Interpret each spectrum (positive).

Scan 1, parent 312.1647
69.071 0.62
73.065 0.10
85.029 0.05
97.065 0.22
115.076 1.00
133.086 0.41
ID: Ion C12H26NO8+, likely [M+NH4]+ of C12H22O8; structure open. Energy setting: 27.5.

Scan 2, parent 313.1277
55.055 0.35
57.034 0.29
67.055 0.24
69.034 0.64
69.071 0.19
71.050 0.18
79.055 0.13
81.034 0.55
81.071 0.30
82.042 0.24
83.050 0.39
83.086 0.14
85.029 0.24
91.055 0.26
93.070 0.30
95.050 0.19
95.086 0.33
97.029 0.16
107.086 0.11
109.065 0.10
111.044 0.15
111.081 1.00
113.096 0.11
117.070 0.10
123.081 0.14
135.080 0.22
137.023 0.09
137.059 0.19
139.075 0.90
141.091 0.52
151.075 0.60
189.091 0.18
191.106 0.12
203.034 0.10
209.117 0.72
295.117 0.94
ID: Ion formula C15H21O7+; adduct and structure open. Energy setting: 27.5.

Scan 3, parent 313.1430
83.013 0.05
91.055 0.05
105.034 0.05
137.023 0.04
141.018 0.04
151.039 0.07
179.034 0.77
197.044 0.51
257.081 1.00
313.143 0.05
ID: Ion C19H21O4+, likely [M+H]+ of C19H20O4; structure open. Likely class: Benzene and substituted derivatives. Energy setting: 27.5.

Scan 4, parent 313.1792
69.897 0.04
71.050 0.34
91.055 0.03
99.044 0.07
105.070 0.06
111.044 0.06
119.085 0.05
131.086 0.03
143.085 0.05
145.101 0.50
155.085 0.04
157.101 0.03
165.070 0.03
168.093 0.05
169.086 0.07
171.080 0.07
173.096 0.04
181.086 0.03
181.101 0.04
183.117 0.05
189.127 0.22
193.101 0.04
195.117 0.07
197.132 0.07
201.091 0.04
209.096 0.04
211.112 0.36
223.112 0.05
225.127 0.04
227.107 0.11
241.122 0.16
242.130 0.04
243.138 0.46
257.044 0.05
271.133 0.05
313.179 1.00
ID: Ion formula C20H25O3+; adduct and structure open. Energy setting: 27.5.

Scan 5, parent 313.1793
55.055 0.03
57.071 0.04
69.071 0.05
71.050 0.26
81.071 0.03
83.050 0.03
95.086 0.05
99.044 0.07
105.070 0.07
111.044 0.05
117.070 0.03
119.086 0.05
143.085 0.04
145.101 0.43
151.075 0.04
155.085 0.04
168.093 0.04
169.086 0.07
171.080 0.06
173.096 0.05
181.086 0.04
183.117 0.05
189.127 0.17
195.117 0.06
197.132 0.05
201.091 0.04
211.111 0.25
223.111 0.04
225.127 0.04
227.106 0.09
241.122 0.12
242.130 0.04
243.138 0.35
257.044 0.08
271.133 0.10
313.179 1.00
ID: Ion formula C20H25O3+; adduct and structure open. Energy setting: 27.5.

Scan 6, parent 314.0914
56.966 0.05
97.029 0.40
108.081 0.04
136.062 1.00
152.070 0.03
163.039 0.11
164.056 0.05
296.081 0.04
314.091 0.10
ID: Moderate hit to 5'-Deoxy-5'-(methylsulfinyl)adenosine, CS(=O)CC1OC(n2cnc3c(N)ncnc32)C(O)C1O; C11H15N5O4S as [M+H]+. The formula is firmer than the structure. Energy setting: 27.5.

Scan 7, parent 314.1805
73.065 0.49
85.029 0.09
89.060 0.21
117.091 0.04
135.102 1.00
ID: Ion C12H28NO8+, likely [M+NH4]+ of C12H24O8; structure open. Energy setting: 27.5.
Ranked candidates for C12H24O8 [M+NH4]+: 0.18 CCOCCOCCOC1OC(CO)C(O)C(O)C1O (in silico) | 0.82 none of these

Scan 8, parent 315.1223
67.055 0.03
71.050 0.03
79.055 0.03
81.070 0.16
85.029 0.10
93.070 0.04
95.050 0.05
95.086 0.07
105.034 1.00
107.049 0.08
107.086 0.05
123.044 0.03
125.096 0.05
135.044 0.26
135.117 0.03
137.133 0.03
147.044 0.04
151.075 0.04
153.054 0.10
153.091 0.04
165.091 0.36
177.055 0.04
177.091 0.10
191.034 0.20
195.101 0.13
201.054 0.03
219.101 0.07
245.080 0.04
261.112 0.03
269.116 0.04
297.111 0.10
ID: Ion C18H19O5+, likely [M+H]+ of C18H18O5; structure open. Energy setting: 27.5.

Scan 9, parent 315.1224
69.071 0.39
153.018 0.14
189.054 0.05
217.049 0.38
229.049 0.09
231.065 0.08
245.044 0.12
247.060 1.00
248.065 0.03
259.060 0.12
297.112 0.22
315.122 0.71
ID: Ion C18H19O5+, likely [M+H]+ of C18H18O5; structure open. Energy setting: 27.5.

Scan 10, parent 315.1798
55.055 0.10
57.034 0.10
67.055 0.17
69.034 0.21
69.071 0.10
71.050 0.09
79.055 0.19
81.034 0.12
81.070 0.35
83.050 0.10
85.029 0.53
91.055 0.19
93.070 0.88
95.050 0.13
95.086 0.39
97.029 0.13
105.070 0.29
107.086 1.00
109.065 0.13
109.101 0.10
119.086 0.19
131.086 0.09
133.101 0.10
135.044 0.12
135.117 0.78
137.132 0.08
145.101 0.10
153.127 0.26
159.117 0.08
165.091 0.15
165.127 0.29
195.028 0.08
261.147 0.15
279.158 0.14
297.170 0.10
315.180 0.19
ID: Ion formula C16H27O6+; adduct and structure open. Energy setting: 27.5.

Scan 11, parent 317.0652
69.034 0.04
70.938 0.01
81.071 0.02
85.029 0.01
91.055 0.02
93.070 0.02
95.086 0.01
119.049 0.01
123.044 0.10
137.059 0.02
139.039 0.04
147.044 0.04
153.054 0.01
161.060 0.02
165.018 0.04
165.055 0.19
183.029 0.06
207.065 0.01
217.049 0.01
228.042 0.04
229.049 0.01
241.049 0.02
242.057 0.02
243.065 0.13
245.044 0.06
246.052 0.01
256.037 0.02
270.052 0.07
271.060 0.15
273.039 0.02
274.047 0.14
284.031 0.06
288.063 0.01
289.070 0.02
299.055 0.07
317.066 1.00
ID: Ion formula C16H13O7+; adduct and structure open. Energy setting: 27.5.

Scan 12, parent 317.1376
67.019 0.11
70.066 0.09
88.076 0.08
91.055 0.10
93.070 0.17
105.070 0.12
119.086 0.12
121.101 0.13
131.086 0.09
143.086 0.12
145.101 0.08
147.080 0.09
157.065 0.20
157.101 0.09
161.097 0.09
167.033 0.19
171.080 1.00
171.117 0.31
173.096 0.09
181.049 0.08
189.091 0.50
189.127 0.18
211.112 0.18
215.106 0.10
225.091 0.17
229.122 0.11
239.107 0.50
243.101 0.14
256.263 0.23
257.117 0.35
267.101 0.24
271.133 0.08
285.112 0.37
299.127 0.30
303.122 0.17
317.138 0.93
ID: Ion formula C18H21O5+; adduct and structure open. Energy setting: 27.5.

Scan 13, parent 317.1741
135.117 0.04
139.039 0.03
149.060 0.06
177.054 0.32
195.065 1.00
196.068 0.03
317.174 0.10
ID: Ion C19H25O4+, likely [M+H]+ of C19H24O4; structure open. Energy setting: 27.5.
Ranked candidates for C19H24O4 [M+H]+: 0.11 CCC(=O)c1c(O)cc2c3c1OC(C)(C)C1CCC(C)(CC31)O2 | 0.04 C=C(C)C1CCC2(C)Oc3cc(O)c(C(=O)CC)c(O)c3CC12 (in silico) | 0.85 none of these

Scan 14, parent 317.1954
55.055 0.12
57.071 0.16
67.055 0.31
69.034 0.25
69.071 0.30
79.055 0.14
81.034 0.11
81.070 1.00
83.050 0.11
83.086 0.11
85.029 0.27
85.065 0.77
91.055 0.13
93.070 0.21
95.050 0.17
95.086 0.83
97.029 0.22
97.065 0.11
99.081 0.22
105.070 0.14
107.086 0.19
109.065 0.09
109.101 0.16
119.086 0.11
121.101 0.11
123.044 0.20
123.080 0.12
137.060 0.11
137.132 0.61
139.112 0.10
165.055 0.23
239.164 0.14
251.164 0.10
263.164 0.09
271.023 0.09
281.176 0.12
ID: Ion formula C16H29O6+; adduct and structure open. Energy setting: 27.5.

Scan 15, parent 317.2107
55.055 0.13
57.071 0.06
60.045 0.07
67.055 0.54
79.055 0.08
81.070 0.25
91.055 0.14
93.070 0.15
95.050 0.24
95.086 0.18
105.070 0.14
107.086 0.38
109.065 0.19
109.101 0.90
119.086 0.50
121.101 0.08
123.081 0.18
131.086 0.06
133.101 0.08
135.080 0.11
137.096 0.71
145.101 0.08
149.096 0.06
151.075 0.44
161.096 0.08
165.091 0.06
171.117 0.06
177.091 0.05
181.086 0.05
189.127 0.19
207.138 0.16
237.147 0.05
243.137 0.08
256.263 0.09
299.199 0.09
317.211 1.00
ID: Ion C20H29O3+, likely [M+H]+ of C20H28O3; structure open. Energy setting: 27.5.
Ranked candidates for C20H28O3 [M+H]+: 0.18 hydroxyretinoate, CC(C=CC1=C(C)C(O)CCC1(C)C)=CC=CC(C)=CC(=O)O | 0.07 CC(C=CC1=C(C)C(=O)C(O)CC1(C)C)=CC=CC(C)=CCO | 0.05 CC(C=CC=C(C)C=CC(=O)C1(C)CC(O)CC1(C)C)=CC=O | 0.03 CC(C=CC=C(C)C=CC12OC1(C)CC(O)CC2(C)C)=CC=O (in silico) | 0.67 none of these

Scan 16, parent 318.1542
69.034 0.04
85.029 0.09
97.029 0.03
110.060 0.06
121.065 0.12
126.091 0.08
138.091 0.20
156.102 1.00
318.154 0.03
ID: Ion C14H24NO7+, likely [M+H]+ of C14H23NO7; structure open. Energy setting: 27.5.

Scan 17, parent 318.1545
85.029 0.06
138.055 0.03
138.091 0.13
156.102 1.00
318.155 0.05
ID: Ion formula C14H24NO7+; adduct and structure open. Energy setting: 27.5.

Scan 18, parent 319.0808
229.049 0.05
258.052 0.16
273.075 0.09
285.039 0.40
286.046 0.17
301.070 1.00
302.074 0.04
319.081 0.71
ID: Ion C16H15O7+, likely [M+H]+ of C16H14O7; structure open. Energy setting: 27.5.
Ranked candidates for C16H14O7 [M+H]+: 0.09 Graphislactone C, COc1cc(O)c2c(=O)oc3c(O)c(OC)cc(CO)c3c2c1 | 0.05 COc1cc(O)c2c(=O)c3c(CO)cc(OC)c(O)c3oc2c1 (in silico) | 0.86 none of these

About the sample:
Species named by the depositors: Hypericum longistylum
Acquired on: Q Exactive
Study: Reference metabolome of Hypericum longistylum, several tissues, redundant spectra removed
